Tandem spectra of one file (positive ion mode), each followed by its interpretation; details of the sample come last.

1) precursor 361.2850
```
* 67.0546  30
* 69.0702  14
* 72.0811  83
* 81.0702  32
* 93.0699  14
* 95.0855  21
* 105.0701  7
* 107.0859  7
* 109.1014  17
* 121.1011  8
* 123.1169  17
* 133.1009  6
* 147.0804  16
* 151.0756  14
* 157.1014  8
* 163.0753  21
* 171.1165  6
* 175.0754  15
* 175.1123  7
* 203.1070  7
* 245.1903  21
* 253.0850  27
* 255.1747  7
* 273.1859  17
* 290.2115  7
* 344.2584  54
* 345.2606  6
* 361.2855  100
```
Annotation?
The ion is C22H37N2O2+. It comes off at 4.6 min.

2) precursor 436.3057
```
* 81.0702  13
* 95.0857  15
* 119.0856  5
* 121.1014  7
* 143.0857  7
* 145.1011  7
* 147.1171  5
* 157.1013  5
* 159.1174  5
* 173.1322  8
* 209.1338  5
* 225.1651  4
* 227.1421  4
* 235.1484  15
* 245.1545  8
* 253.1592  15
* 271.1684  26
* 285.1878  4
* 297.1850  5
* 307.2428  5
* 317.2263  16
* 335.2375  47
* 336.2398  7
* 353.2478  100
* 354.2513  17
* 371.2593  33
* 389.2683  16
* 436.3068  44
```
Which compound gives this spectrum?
Ion C25H42NO5+; neutral C25H41NO5, RDBE 6; structure open. It comes off at 4.6 min.

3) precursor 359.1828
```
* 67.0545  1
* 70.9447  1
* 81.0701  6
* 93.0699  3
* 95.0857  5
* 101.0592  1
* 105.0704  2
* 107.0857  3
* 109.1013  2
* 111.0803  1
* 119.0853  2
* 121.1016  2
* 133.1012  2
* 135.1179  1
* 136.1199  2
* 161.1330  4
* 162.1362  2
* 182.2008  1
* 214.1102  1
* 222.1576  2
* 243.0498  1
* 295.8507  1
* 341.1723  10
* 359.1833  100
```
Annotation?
Ion C19H28NaO5+, likely [M+Na]+ of C19H28O5; structure open. It comes off at 4.9 min.

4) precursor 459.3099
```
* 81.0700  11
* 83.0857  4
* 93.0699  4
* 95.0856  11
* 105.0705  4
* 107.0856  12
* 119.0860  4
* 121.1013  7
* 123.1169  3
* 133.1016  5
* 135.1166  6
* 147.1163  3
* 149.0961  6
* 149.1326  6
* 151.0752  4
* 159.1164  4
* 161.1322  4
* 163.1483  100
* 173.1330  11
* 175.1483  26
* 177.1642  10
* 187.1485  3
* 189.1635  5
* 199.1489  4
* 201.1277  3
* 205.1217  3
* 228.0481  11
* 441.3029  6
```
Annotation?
The ion is C28H43O5+. It comes off at 5.2 min.

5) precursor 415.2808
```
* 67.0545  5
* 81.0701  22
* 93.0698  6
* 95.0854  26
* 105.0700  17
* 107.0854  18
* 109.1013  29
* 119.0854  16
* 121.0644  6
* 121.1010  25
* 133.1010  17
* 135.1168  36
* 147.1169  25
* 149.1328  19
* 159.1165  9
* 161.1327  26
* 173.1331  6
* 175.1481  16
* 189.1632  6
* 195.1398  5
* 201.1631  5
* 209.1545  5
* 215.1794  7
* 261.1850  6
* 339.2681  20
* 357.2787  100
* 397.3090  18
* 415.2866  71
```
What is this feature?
[M+Na]+ of C24H40O4. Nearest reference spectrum Deoxycholic acid, CC(CCC(=O)O)C1CCC2C3CCC4CC(O)CCC4(C)C3CC(O)C12C; the fit is partial, so an isomer is as likely. Ambiguous: CC(CCC(=O)O)C1CCC2C3CCC4C(O)C(O)CCC4(C)C3CCC12C fits too. (Lipids and lipid-like molecules > Steroids and steroid derivatives). It comes off at 5.3 min.
